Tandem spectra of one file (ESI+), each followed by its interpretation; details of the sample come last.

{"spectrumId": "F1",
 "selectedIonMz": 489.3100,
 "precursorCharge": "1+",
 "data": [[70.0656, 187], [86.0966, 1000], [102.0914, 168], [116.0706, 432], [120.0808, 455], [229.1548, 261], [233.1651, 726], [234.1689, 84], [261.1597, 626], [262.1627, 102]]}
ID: C26H41N4O5+; most likely C26H40N4O5 as [M+H]+. No structure assigned. Class: Polypeptides. Estimated probability 0.96. Observed at 3.0 min.
Peak formulas, by exact mass: 261.1597 C15H21N2O2+; 233.1651 C14H21N2O+; 229.1548 C11H21N2O3+; 120.0808 C8H10N+; 116.0706 C5H10NO2+; 102.0914 C5H12NO+; 86.0966 C5H12N+; 70.0656 C4H8N+
Chance of each structure for C26H40N4O5 [M+H]+: CCC(C)C(N)C(=O)NC(Cc1ccccc1)C(=O)NC(C(=O)N1CCCC1C(=O)O)C(C)CC (in silico): 0.09; CCC(C)C(N)C(=O)NC(Cc1ccccc1)C(=O)NC(CC(C)C)C(=O)N1CCCC1C(=O)O (in silico): 0.03; CCC(C)C(NC(=O)C(Cc1ccccc1)NC(=O)C(N)CC(C)C)C(=O)N1CCCC1C(=O)O (in silico): 0.03; other: 0.85

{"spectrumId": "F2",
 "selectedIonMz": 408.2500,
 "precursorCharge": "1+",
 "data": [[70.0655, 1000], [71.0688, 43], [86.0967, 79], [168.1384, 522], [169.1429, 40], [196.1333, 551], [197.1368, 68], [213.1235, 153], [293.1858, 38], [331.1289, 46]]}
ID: C21H34N3O5+; most likely C21H33N3O5 as [M+H]+. No structure assigned. Estimated probability 0.97. Observed at 3.0 min.
Peak formulas, by exact mass: 213.1235 C10H17N2O3+ (C11H17NO2 lost); 196.1333 C11H18NO2+; 168.1384 C10H18NO+; 86.0967 C5H12N+; 70.0655 C4H8N+
Chance of each structure for C21H33N3O5 [M+H]+: CC(C)CCC(=O)N1CCCC1C(=O)N1CCCC1C(=O)N1CCCC1C(=O)O (in silico): 0.20; other: 0.80

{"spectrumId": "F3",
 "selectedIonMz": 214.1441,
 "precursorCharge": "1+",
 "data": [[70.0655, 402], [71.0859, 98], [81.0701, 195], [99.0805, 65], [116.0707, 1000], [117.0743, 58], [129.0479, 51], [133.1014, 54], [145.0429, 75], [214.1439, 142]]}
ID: C11H20NO3+; most likely C11H19NO3 as [M+H]+. No structure assigned. Class: Carboxylic acids and derivatives. Estimated probability 0.96. Observed at 3.0 min.
Peak formulas, by exact mass: 214.1439 precursor; 133.1014 C10H13+ (CH7NO3 lost); 116.0707 C5H10NO2+ (C6H10O lost); 99.0805 C6H11O+ (C5H9NO2 lost); 81.0701 C6H9+ (C5H11NO3 lost); 71.0859 C5H11+ (C6H9NO3 lost); 70.0655 C4H8N+ (C7H12O3 lost)
Chance of each structure for C11H19NO3 [M+H]+: 1-(4-methylpentanoyl)pyrrolidine-2-carboxylic acid, CC(C)CCC(=O)N1CCCC1C(=O)O (in silico): 0.11; 1-hexanoylpyrrolidine-2-carboxylic acid, CCCCCC(=O)N1CCCC1C(=O)O: 0.08; other: 0.81

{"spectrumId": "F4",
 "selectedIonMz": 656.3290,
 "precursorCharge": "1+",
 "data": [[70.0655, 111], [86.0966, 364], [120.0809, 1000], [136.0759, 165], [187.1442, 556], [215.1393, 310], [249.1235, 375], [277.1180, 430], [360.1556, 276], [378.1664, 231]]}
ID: C33H46N5O9+; most likely C33H45N5O9 as [M+H]+. No structure assigned. Class: Carboxylic acids and derivatives. Estimated probability 1.00. Observed at 3.0 min.
Peak formulas, by exact mass: 378.1664 C18H24N3O6+; 360.1556 C18H22N3O5+; 277.1180 C14H17N2O4+; 249.1235 C13H17N2O3+; 215.1393 C10H19N2O3+; 187.1442 C9H19N2O2+; 136.0759 C8H10NO+; 120.0809 C8H10N+; 86.0966 C5H12N+; 70.0655 C4H8N+
Chance of each structure for C33H45N5O9 [M+H]+: CCC(C)C(NC(=O)C(NC(=O)C(CCC(=O)O)NC(=O)C(N)Cc1ccccc1)C(C)O)C(=O)NC(Cc1ccccc1)C(=O)O (in silico): 0.07; CC(C)CC(NC(=O)C(NC(=O)C(CCC(=O)O)NC(=O)C(N)Cc1ccccc1)C(C)O)C(=O)NC(Cc1ccccc1)C(=O)O (in silico): 0.06; other: 0.87

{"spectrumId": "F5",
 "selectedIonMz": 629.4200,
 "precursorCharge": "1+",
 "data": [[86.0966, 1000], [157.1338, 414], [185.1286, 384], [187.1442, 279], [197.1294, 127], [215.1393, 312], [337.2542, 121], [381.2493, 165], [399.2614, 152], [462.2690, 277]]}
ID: C30H57N6O8+; most likely C30H56N6O8 as [M+H]+. No structure assigned. Estimated probability 0.95. Observed at 3.1 min.
Peak formulas, by exact mass: 462.2690 C20H38N4O8+•; 399.2614 C19H35N4O5+; 215.1393 C10H19N2O3+; 197.1294 C10H17N2O2+; 187.1442 C9H19N2O2+; 185.1286 C9H17N2O2+; 157.1338 C8H17N2O+; 86.0966 C5H12N+

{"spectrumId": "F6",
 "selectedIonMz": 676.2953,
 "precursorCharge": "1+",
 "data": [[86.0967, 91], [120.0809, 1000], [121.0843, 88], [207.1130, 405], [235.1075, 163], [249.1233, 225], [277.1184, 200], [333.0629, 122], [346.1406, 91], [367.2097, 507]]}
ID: C35H42N5O9+; most likely C35H41N5O9 as [M+H]+. No structure assigned. Class: Carboxylic acids and derivatives. Estimated probability 0.97. Observed at 3.1 min.
Peak formulas, by exact mass: 346.1406 C17H20N3O5+; 333.0629 C17H9N4O4+; 277.1184 C14H17N2O4+; 249.1233 C13H17N2O3+; 235.1075 C12H15N2O3+; 207.1130 C11H15N2O2+; 120.0809 C8H10N+; 86.0967 C5H12N+
Chance of each structure for C35H41N5O9 [M+H]+: NC(Cc1ccccc1)C(=O)NC(CCC(=O)O)C(=O)NC(CO)C(=O)NC(Cc1ccccc1)C(=O)NC(Cc1ccccc1)C(=O)O (in silico): 0.19; NC(CO)C(=O)NC(Cc1ccccc1)C(=O)NC(CCC(=O)O)C(=O)NC(Cc1ccccc1)C(=O)NC(Cc1ccccc1)C(=O)O (in silico): 0.03; other: 0.78

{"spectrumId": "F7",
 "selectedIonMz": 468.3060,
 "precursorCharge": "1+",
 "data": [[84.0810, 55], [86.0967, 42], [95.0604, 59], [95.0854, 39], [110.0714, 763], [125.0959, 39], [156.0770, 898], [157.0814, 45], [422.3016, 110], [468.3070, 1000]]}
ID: C24H42N3O6+; most likely C24H41N3O6 as [M+H]+. No structure assigned. Class: Carboxylic acids and derivatives. Estimated probability 0.93. Observed at 3.1 min.
Peak formulas, by exact mass: 468.3070 precursor; 422.3016 C23H40N3O4+ (CH2O2 lost); 156.0770 C6H10N3O2+; 125.0959 C8H13O+; 110.0714 C5H8N3+; 95.0854 C7H11+; 95.0604 C5H7N2+; 86.0967 C5H12N+; 84.0810 C5H10N+

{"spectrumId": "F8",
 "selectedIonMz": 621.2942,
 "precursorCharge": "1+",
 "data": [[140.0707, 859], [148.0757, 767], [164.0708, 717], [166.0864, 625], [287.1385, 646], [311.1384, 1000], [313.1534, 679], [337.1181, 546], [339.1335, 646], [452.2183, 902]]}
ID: C33H41N4O8+; most likely C33H40N4O8 as [M+H]+. No structure assigned. Class: Tetrapyrroles and derivatives. Estimated probability 0.97. Observed at 3.2 min.
Peak formulas, by exact mass: 452.2183 C25H30N3O5+ (C8H11NO3 lost); 339.1335 C19H19N2O4+; 337.1181 C19H17N2O4+; 313.1534 C18H21N2O3+; 311.1384 C18H19N2O3+; 287.1385 C16H19N2O3+; 166.0864 C9H12NO2+; 164.0708 C9H10NO2+; 148.0757 C9H10NO+; 140.0707 C7H10NO2+

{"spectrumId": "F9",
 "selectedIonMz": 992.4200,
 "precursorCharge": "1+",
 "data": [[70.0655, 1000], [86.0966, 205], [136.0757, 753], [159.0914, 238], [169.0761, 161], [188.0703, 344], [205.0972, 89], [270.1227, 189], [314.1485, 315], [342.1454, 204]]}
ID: Legumenin, CC(C)C1NC(=O)C2NC(=O)C(Cc3ccc(O)cc3)NC(=O)C3CCCN3C(=O)C3CC(Oc4ccc(cc4)CC(NC1=O)C(=O)NC(C(C)O)C(=O)NC(C(=O)O)Cc1cn2c2ccccc12)C(=O)N3 or a close isomer (C50H57N9O13, [M+H]+). Estimated probability 0.92. Observed at 3.2 min.
Peak formulas, by exact mass: 205.0972 C11H13N2O2+; 188.0703 C11H10NO2+; 169.0761 C11H9N2+; 159.0914 C10H11N2+; 136.0757 C8H10NO+; 86.0966 C5H12N+; 70.0655 C4H8N+
Chance of each structure for C50H57N9O13 [M+H]+: Legumenin, CC(C)C1NC(=O)C2NC(=O)C(Cc3ccc(O)cc3)NC(=O)C3CCCN3C(=O)C3CC(Oc4ccc(cc4)CC(NC1=O)C(=O)NC(C(C)O)C(=O)NC(C(=O)O)Cc1cn2c2ccccc12)C(=O)N3: 0.39; other: 0.61

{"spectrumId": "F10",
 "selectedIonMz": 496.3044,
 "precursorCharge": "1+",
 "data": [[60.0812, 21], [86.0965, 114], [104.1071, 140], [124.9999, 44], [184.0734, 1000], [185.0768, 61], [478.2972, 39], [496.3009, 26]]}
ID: [M+H]+ of PC 15:0, C23H46NO8P. Estimated probability 0.94. Observed at 3.2 min.
Peak formulas, by exact mass: 496.3009 precursor; 184.0734 C5H15NO4P+; 124.9999 C2H6O4P+; 104.1071 C5H14NO+; 86.0965 C5H12N+

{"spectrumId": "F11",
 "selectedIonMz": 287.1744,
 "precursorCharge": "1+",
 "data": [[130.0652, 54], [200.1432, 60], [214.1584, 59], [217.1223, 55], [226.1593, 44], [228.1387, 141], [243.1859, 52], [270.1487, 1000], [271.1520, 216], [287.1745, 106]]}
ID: C17H23N2O2+; most likely C17H22N2O2 as [M+H]+. No structure assigned. Estimated probability 0.95. Observed at 3.3 min.
Peak formulas, by exact mass: 287.1745 precursor; 270.1487 C17H20NO2+ (NH3 lost); 243.1859 C16H23N2+ (CO2 lost); 228.1387 C15H18NO+ (C2H5NO lost); 226.1593 C16H20N+ (CH3NO2 lost); 217.1223 C14H17O2+ (C3H6N2 lost); 214.1584 C15H20N+ (C2H3NO2 lost); 200.1432 C14H18N+ (C3H5NO2 lost); 130.0652 C9H8N+ (C8H15NO2 lost)

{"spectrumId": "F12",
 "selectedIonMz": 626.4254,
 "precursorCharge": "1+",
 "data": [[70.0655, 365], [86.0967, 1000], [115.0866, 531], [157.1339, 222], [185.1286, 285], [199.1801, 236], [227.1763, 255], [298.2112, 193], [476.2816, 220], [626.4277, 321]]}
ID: C30H56N7O7+; most likely C30H55N7O7 as [M+H]+. No structure assigned. Class: Carboxylic acids and derivatives. Estimated probability 0.95. Observed at 3.3 min.
Peak formulas, by exact mass: 626.4277 precursor; 476.2816 C19H38N7O7+ (C11H18 lost); 227.1763 C12H23N2O2+; 199.1801 C11H23N2O+; 185.1286 C9H17N2O2+; 157.1339 C8H17N2O+; 115.0866 C5H11N2O+; 86.0967 C5H12N+; 70.0655 C4H8N+

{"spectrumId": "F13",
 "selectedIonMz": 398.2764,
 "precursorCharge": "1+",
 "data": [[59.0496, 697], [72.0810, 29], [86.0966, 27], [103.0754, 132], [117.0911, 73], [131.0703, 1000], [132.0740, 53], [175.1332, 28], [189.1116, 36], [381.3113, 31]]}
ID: C18H40NO8+; most likely C18H36O8 as [M+NH4]+. No structure assigned. Class: Organooxygen compounds. Estimated probability 0.99. Observed at 3.3 min.
Peak formulas, by exact mass: 131.0703 C6H11O3+; 117.0911 C6H13O2+; 103.0754 C5H11O2+; 59.0496 C3H7O+
Chance of each structure for C18H36O8 [M+NH4]+: CC(O)COC(C)COC(C)COC(C)COC(C)COC(C)C(=O)O (in silico): 0.20; CC(O)COC(C)COC(C)COC(C)C(=O)OC(C)COC(C)CO: 0.03; other: 0.77

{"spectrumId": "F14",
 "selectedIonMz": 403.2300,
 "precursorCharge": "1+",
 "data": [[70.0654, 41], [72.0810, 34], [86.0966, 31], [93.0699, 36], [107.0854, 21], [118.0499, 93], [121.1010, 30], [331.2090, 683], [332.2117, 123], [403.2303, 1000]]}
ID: C18H36NaO8+; most likely C18H36O8 as [M+Na]+. No structure assigned. Class: Carboxylic acids and derivatives. Estimated probability 0.91. Observed at 3.3 min.
Peak formulas, by exact mass: 403.2303 precursor; 331.2090 C15H32NaO6+ (C3H4O2 lost); 121.1010 C9H13+; 93.0699 C7H9+
Chance of each structure for C18H36O8 [M+Na]+: CCC(C)COCCOCCOCCOCCOCCOCCC(=O)O: 0.30; CCCCCOCCOCCOCCOCCOCCOCCC(=O)O: 0.30; other: 0.40

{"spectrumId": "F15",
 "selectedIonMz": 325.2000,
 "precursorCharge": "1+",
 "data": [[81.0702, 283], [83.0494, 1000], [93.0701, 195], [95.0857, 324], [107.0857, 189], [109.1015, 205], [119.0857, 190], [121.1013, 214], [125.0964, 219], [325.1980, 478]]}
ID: Ion formula C18H29O5+; adduct and structure open. Estimated probability 1.00. Observed at 3.4 min.
Peak formulas, by exact mass: 325.1980 precursor; 125.0964 C8H13O+; 121.1013 C9H13+; 119.0857 C9H11+; 109.1015 C8H13+; 107.0857 C8H11+; 95.0857 C7H11+; 93.0701 C7H9+; 83.0494 C5H7O+; 81.0702 C6H9+

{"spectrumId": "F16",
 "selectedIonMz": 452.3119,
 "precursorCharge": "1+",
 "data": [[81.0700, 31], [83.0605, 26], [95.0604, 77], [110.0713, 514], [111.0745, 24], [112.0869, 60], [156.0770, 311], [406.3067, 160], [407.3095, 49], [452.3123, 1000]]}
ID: C24H42N3O5+; most likely C24H41N3O5 as [M+H]+. No structure assigned. Class: Carboxylic acids and derivatives. Estimated probability 0.89. Observed at 3.5 min.
Peak formulas, by exact mass: 452.3123 precursor; 406.3067 C23H40N3O3+ (CH2O2 lost); 156.0770 C6H10N3O2+; 112.0869 C5H10N3+; 110.0713 C5H8N3+; 95.0604 C5H7N2+; 83.0605 C4H7N2+; 81.0700 C6H9+
Chance of each structure for C24H41N3O5 [M+H]+: O=C(O)CCCCCCCCCCCCCCCCC(=O)NC(Cc1cnc[nH]1)C(=O)O (in silico): 0.09; O=C(CCCCCCCC1OC1CCCCCCCCO)NC(Cc1cnc[nH]1)C(=O)O (in silico): 0.05; other: 0.86

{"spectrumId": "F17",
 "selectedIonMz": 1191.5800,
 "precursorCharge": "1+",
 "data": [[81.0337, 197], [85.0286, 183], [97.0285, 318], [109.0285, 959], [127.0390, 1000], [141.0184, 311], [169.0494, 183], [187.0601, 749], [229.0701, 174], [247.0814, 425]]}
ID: Ion formula C57H91O26+; adduct and structure open. Class: Organooxygen compounds. Estimated probability 0.98. Observed at 3.5 min.
Peak formulas, by exact mass: 247.0814 C10H15O7+; 229.0701 C10H13O6+; 187.0601 C8H11O5+; 169.0494 C8H9O4+; 141.0184 C6H5O4+; 127.0390 C6H7O3+; 109.0285 C6H5O2+; 97.0285 C5H5O2+; 85.0286 C4H5O2+; 81.0337 C5H5O+

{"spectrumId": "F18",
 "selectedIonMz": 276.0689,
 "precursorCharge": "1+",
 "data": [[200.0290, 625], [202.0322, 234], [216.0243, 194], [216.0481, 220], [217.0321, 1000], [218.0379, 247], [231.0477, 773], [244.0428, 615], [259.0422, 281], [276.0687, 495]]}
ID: Ion formula C14H14NO3S+; adduct and structure open. Estimated probability 0.90. Observed at 3.6 min.
Peak formulas, by exact mass: 276.0687 precursor; 259.0422 C14H11O3S+ (NH3 lost); 244.0428 C13H10NO2S+ (CH4O lost); 231.0477 C13H11O2S+ (CH3NO lost); 217.0321 C12H9O2S+ (C2H5NO lost); 216.0481 C12H10NOS+ (C2H4O2 lost); 216.0243 C12H8O2S+•; 202.0322 C11H8NOS+ (C3H6O2 lost); 200.0290 C12H8OS+•

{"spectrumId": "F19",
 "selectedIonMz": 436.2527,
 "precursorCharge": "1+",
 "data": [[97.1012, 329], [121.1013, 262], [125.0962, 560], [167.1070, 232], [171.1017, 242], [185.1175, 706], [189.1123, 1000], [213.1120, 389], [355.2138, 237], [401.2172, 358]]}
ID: C20H38NO9+; most likely C20H34O9 as [M+NH4]+. No structure assigned. Estimated probability 0.94. Observed at 3.7 min.
Peak formulas, by exact mass: 401.2172 C20H33O8+ (H2O + NH3 lost); 355.2138 C19H31O6+ (CH7NO3 lost); 213.1120 C11H17O4+; 189.1123 C9H17O4+; 185.1175 C10H17O3+; 171.1017 C9H15O3+; 167.1070 C10H15O2+; 125.0962 C8H13O+; 121.1013 C9H13+; 97.1012 C7H13+

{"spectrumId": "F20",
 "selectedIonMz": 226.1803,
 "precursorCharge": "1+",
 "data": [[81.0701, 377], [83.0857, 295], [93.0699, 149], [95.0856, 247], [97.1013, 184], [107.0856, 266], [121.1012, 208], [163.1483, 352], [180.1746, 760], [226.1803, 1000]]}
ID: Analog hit: FA 13:1;O2 | [M+H-H2O]+ | delta -0.9840 | +HN -O. That gives C13H24NO2+. Most simply O replaced by NH (such as acid to amide), position undetermined. Treat the relationship as a lead only. Observed at 3.7 min.
Peak formulas, by exact mass: 226.1803 precursor; 180.1746 C12H22N+ (CH2O2 lost); 163.1483 C12H19+ (CH5NO2 lost); 121.1012 C9H13+ (C4H11NO2 lost); 107.0856 C8H11+ (C5H13NO2 lost); 97.1013 C7H13+ (C6H11NO2 lost); 95.0856 C7H11+ (C6H13NO2 lost); 93.0699 C7H9+ (C6H15NO2 lost); 83.0857 C6H11+ (C7H13NO2 lost); 81.0701 C6H9+ (C7H15NO2 lost)

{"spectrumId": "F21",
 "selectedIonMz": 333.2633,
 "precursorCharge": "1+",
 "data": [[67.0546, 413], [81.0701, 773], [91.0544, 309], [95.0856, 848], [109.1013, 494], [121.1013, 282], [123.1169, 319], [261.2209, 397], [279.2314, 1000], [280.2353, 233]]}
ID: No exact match. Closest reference: 13,14-dihydro Prostaglandin F1-alpha, CCCCCC(O)CCC1C(O)CC(O)C1CCCCCCC(=O)O ([M+H]+ 359.2792), shifted by -26.0157 (-C2H2). Ion C18H37O5+, neutral C18H36O5. Likely change: C2H2 fewer. Treat the relationship as a lead only. Observed at 3.8 min.
Peak formulas, by exact mass: 279.2314 C18H31O2+ (3 H2O lost); 261.2209 C18H29O+ (H8O4 lost); 123.1169 C9H15+; 121.1013 C9H13+; 109.1013 C8H13+; 95.0856 C7H11+; 91.0544 C7H7+; 81.0701 C6H9+; 67.0546 C5H7+

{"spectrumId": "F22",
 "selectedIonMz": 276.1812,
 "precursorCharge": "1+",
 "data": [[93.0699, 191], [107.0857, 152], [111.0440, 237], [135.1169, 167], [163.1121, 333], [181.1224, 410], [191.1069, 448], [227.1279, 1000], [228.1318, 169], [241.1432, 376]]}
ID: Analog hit: 4-Oxododecanedioic acid | O=C(O)CCCCCCCC(=O)CCC(=O)O | [M+NH4]+ | delta +14.0157 | +CH2. So [M+NH4]+ of C13H22O5. The link is tentative. Observed at 3.8 min.
Peak formulas, by exact mass: 241.1432 C13H21O4+ (H2O + NH3 lost); 227.1279 C12H19O4+ (CH7NO lost); 191.1069 C12H15O2+ (CH11NO3 lost); 181.1224 C11H17O2+ (C2H9NO3 lost); 163.1121 C11H15O+ (C2H11NO4 lost); 135.1169 C10H15+ (C3H11NO5 lost); 111.0440 C6H7O2+ (C7H19NO3 lost); 107.0857 C8H11+ (C5H15NO5 lost); 93.0699 C7H9+ (C6H17NO5 lost)

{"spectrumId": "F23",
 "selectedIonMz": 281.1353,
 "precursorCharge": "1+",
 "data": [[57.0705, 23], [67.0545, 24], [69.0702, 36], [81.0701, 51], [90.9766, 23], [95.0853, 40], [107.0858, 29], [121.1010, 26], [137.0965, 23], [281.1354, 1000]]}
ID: C13H22NaO5+; most likely C13H22O5 as [M+Na]+. No structure assigned. Another ion of the same compound would help confirm this. Estimated probability 0.91. Observed at 3.8 min.
Peak formulas, by exact mass: 281.1354 precursor; 137.0965 C9H13O+ (C4H9NaO4 lost); 121.1010 C9H13+ (C4H9NaO5 lost); 107.0858 C8H11+ (C5H11NaO5 lost); 95.0853 C7H11+ (C6H11NaO5 lost); 81.0701 C6H9+; 69.0702 C5H9+; 67.0545 C5H7+; 57.0705 C4H9+

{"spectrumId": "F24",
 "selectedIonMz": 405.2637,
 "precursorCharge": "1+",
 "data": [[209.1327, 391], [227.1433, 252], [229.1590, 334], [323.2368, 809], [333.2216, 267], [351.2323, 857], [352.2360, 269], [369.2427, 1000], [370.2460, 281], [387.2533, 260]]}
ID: C24H37O5+; most likely C24H36O5 as [M+H]+. No structure assigned. Class: Steroids and steroid derivatives. Estimated probability 0.93. Observed at 3.8 min.
Peak formulas, by exact mass: 387.2533 C24H35O4+ (H2O lost); 369.2427 C24H33O3+ (2 H2O lost); 351.2323 C24H31O2+ (3 H2O lost); 333.2216 C24H29O+ (H8O4 lost); 323.2368 C23H31O+ (CH6O4 lost); 229.1590 C16H21O+ (C8H16O4 lost); 227.1433 C16H19O+ (C8H18O4 lost); 209.1327 C16H17+ (C8H20O5 lost)
Chance of each structure for C24H36O5 [M+H]+: 7beta-hydroxy-3,12-dioxo-5beta-cholan-24-oate, CC(CCC(=O)O)C1CCC2C3C(O)CC4CC(=O)CCC4(C)C3CC(=O)C12C: 0.10; other: 0.90

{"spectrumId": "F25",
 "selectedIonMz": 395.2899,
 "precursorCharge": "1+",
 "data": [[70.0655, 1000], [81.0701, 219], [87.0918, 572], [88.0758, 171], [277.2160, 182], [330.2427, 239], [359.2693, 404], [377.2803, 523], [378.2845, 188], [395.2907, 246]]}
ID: Ion formula C22H39N2O4+; adduct and structure open. Estimated probability 0.99. Observed at 3.8 min.
Peak formulas, by exact mass: 395.2907 precursor; 377.2803 C22H37N2O3+ (H2O lost); 359.2693 C22H35N2O2+ (2 H2O lost); 330.2427 C21H32NO2+ (CH7NO2 lost); 277.2160 C18H29O2+ (C4H10N2O2 lost); 88.0758 C4H10NO+; 87.0918 C4H11N2+; 81.0701 C6H9+; 70.0655 C4H8N+

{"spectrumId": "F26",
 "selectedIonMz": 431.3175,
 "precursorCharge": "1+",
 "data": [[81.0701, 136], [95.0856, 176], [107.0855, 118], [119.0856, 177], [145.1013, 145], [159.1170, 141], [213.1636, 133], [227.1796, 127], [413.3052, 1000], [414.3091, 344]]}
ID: CC(CCCC(CO)C(=O)O)C1CCC2C3C(O)CC4CC(O)CCC4(C)C3CC(O)C12C or a close isomer (C27H46O6, [M+H-2H2O]+). Class: Steroids and steroid derivatives. Estimated probability 0.91. Observed at 3.8 min.
Peak formulas, by exact mass: 413.3052 C27H41O3+ (H2O lost); 227.1796 C17H23+; 213.1636 C16H21+; 159.1170 C12H15+; 145.1013 C11H13+; 119.0856 C9H11+; 107.0855 C8H11+; 95.0856 C7H11+; 81.0701 C6H9+
Chance of each structure for C27H46O6 [M+H-2H2O]+: CC(CCCC(CO)C(=O)O)C1CCC2C3C(O)CC4CC(O)CCC4(C)C3CC(O)C12C: 0.32; CC(CCC(O)C(C)C(=O)O)C1CCC2C3C(O)CC4CC(O)CCC4(C)C3CC(O)C12C: 0.07; CC(CC(O)CC(C)C1CCC2C3C(O)CC4CC(O)CCC4(C)C3CC(O)C12C)C(=O)O: 0.04; other: 0.57

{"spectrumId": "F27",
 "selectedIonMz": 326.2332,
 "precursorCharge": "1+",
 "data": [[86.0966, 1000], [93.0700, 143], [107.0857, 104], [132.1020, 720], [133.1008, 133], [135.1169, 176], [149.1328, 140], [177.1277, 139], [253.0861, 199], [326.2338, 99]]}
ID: Level 3: related to the [M+H]+ ion of JA-L-Ile, CCC=CCC1C(=O)CCC1CC(=O)NC(C(=O)O)C(C)CC, with +H2 (+2.0157 Da). Formula C18H31NO4, [M+H]+. Treat the relationship as a lead only. Observed at 3.9 min.
Peak formulas, by exact mass: 326.2338 precursor; 177.1277 C12H17O+ (C6H15NO3 lost); 149.1328 C11H17+ (C7H15NO4 lost); 135.1169 C10H15+ (C8H17NO4 lost); 133.1008 C10H13+ (C8H19NO4 lost); 132.1020 C6H14NO2+ (C12H18O2 lost); 107.0857 C8H11+; 93.0700 C7H9+; 86.0966 C5H12N+

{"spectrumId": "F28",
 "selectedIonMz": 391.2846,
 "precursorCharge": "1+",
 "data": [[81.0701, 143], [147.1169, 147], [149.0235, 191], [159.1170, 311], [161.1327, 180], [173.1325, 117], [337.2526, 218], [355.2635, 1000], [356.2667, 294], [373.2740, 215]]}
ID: C24H39O4+; most likely C24H38O4 as [M+H]+. No structure assigned. Class: Steroids and steroid derivatives. Estimated probability 0.81. Observed at 3.9 min.
Peak formulas, by exact mass: 373.2740 C24H37O3+ (H2O lost); 355.2635 C24H35O2+ (2 H2O lost); 337.2526 C24H33O+ (3 H2O lost); 173.1325 C13H17+; 161.1327 C12H17+; 159.1170 C12H15+; 149.0235 C8H5O3+; 147.1169 C11H15+; 81.0701 C6H9+
Chance of each structure for C24H38O4 [M+H]+: 3beta,6beta-Dihydroxychol-4-en-24-oic Acid, CC(CCC(=O)O)C1CCC2C3CC(O)C4=CC(O)CCC4(C)C3CCC12C: 0.06; 3beta,7beta-Dihydroxychol-5-en-24-oic Acid, CC(CCC(=O)O)C1CCC2C3C(O)C=C4CC(O)CCC4(C)C3CCC12C: 0.06; other: 0.88

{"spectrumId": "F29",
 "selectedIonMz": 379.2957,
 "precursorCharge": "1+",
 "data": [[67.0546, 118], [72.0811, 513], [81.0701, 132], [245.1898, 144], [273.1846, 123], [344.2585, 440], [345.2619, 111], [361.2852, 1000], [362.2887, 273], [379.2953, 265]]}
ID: C22H39N2O3+; most likely C22H38N2O3 as [M+H]+. No structure assigned. Estimated probability 0.89. Observed at 3.9 min.
Peak formulas, by exact mass: 379.2953 precursor; 361.2852 C22H37N2O2+ (H2O lost); 344.2585 C22H34NO2+ (H2O + NH3 lost); 245.1898 C17H25O+ (C5H14N2O2 lost); 81.0701 C6H9+; 72.0811 C4H10N+; 67.0546 C5H7+

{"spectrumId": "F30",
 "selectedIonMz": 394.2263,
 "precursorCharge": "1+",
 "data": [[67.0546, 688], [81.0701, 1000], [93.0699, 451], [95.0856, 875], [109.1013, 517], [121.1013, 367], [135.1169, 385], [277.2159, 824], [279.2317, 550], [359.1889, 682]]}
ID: C18H36NO6S+; most likely C18H32O6S as [M+NH4]+. No structure assigned. Class: Fatty Acyls. Estimated probability 0.91. Observed at 3.9 min.
Peak formulas, by exact mass: 359.1889 C18H31O5S+ (H2O + NH3 lost); 135.1169 C10H15+; 121.1013 C9H13+; 109.1013 C8H13+; 95.0856 C7H11+; 93.0699 C7H9+; 81.0701 C6H9+; 67.0546 C5H7+

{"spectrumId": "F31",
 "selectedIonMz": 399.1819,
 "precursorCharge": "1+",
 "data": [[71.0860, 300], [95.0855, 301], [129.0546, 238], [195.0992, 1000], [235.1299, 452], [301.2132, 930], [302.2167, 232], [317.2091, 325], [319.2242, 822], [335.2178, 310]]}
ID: C18H32NaO6S+; most likely C18H32O6S as [M+Na]+. No structure assigned. Estimated probability 0.93. Observed at 4.0 min.
Peak formulas, by exact mass: 335.2178 C18H32NaO4+ (O2S lost); 319.2242 C18H32NaO3+ (SO3 lost); 317.2091 C18H30NaO3+ (H2O3S lost); 301.2132 C18H30NaO2+ (H2O4S lost); 235.1299 C12H20NaO3+ (C6H12O3S lost); 195.0992 C9H16NaO3+; 129.0546 C6H9O3+; 95.0855 C7H11+; 71.0860 C5H11+

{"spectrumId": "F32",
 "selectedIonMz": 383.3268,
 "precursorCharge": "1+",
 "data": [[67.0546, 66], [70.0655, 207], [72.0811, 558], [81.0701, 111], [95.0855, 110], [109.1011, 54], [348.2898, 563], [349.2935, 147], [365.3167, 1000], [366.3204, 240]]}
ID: C22H43N2O3+; most likely C22H42N2O3 as [M+H]+. No structure assigned. Estimated probability 0.97. Observed at 4.0 min.
Peak formulas, by exact mass: 365.3167 C22H41N2O2+ (H2O lost); 348.2898 C22H38NO2+ (H2O + NH3 lost); 109.1011 C8H13+; 95.0855 C7H11+; 81.0701 C6H9+; 72.0811 C4H10N+; 70.0655 C4H8N+; 67.0546 C5H7+

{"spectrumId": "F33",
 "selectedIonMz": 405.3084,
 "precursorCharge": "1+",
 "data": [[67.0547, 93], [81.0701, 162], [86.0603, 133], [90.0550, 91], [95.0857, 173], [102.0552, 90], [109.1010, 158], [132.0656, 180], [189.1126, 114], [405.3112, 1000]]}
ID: C22H42N2NaO3+; most likely C22H42N2O3 as [M+Na]+. No structure assigned. Another ion of the same compound would help confirm this. Estimated probability 0.91. Observed at 4.0 min.
Peak formulas, by exact mass: 405.3112 precursor; 132.0656 C5H10NO3+; 109.1010 C8H13+; 102.0552 C4H8NO2+; 95.0857 C7H11+; 90.0550 C3H8NO2+; 86.0603 C4H8NO+; 81.0701 C6H9+; 67.0547 C5H7+

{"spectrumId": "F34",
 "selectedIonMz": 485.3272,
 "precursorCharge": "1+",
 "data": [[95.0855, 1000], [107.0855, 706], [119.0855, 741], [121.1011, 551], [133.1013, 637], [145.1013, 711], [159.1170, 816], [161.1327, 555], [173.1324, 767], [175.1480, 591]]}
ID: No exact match. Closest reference: 3-O-Acetyl-16alpha-hydroxytrametenolic acid, CC(=O)OC1CCC2(C)C3=C(CCC2C1(C)C)C1(C)CC(O)C(C(CCC=C(C)C)C(=O)O)C1(C)CC3 ([M+H]+ 515.3731), shifted by -30.0470 (-C2H6). Ion C30H45O5+, neutral C30H44O5. The formula is firmer than the structure. Observed at 4.0 min.
Peak formulas, by exact mass: 175.1480 C13H19+; 173.1324 C13H17+; 161.1327 C12H17+; 159.1170 C12H15+; 145.1013 C11H13+; 133.1013 C10H13+; 121.1011 C9H13+; 119.0855 C9H11+; 107.0855 C8H11+; 95.0855 C7H11+

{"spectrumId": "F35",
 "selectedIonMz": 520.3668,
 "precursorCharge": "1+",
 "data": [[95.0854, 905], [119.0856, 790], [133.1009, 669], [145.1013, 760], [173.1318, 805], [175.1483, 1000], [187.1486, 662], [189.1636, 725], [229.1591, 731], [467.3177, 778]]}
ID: C30H50NO6+; most likely C30H46O6 as [M+NH4]+. No structure assigned. Class: Prenol lipids. Estimated probability 0.98. Observed at 4.0 min.
Peak formulas, by exact mass: 467.3177 C30H43O4+ (2 H2O + NH3 lost); 229.1591 C16H21O+; 189.1636 C14H21+; 187.1486 C14H19+; 175.1483 C13H19+; 173.1318 C13H17+; 145.1013 C11H13+; 133.1009 C10H13+; 119.0856 C9H11+; 95.0854 C7H11+
Chance of each structure for C30H46O6 [M+NH4]+: ilexgeninA, CC1CCC2(C(=O)O)CCC3(C)C(=CCC4C5(C)CCC(O)C(C)(C(=O)O)C5CCC43C)C2C1(C)O: 0.11; 1-Hydroxy-2-oxopomolic acid, CC1CCC2(C(=O)O)CCC3(C)C(=CCC4C5(C)C(O)C(=O)C(O)C(C)(C)C5CCC43C)C2C1(C)O: 0.07; other: 0.82

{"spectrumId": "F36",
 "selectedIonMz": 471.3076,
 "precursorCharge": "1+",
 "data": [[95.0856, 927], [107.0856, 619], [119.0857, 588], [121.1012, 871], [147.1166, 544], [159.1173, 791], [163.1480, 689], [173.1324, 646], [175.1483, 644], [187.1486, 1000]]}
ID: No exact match. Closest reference: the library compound, CC1(C(=O)O)CCC2(C)CCC3(C)C(=C2C1)CC(=O)C1C2(C)CCC(=O)C(C)(C)C2CCC13C ([M+H]+ 469.3312), shifted by +1.9793 (+O -CH2). Formula C29H42O5, [M+H]+. The link is tentative. Observed at 4.0 min.
Peak formulas, by exact mass: 187.1486 C14H19+; 175.1483 C13H19+; 173.1324 C13H17+; 163.1480 C12H19+; 159.1173 C12H15+; 147.1166 C11H15+; 121.1012 C9H13+; 119.0857 C9H11+; 107.0856 C8H11+; 95.0856 C7H11+

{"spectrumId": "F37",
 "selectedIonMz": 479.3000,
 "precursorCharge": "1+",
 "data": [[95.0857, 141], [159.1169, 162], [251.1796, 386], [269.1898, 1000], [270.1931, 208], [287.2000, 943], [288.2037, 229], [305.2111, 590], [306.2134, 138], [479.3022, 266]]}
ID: C27H43O7+; most likely C27H42O7 as [M+H]+. No structure assigned. Class: Steroids and steroid derivatives. Estimated probability 0.99. Observed at 4.1 min.
Peak formulas, by exact mass: 479.3022 precursor; 305.2111 C19H29O3+ (C8H14O4 lost); 287.2000 C19H27O2+ (C8H16O5 lost); 269.1898 C19H25O+; 251.1796 C19H23+; 159.1169 C12H15+; 95.0857 C7H11+

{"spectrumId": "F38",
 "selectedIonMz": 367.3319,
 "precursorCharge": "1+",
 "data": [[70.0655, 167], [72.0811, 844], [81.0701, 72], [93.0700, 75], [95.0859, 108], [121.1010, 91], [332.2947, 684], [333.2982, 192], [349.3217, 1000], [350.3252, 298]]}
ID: Ion formula C22H43N2O2+; adduct and structure open. Estimated probability 0.99. Observed at 4.2 min.
Peak formulas, by exact mass: 349.3217 C22H41N2O+ (H2O lost); 332.2947 C22H38NO+ (H2O + NH3 lost); 121.1010 C9H13+; 95.0859 C7H11+; 93.0700 C7H9+; 81.0701 C6H9+; 72.0811 C4H10N+; 70.0655 C4H8N+

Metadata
Organism: Mus musculus
Mass spectrometer: Q Exactive
Preparation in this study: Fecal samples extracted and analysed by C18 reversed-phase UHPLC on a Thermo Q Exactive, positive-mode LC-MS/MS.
Sample: medium: regular chow diet; latitude and longitude as deposited: 42.06 N, 87.67 W; method: C18 RP UHPLC, Q Exactive, positive mode; treatment: sleep disruption; material: feces; strain: C57BL/6N; time: day 4 of sleep disruption
Dataset: ONR MouseStudy
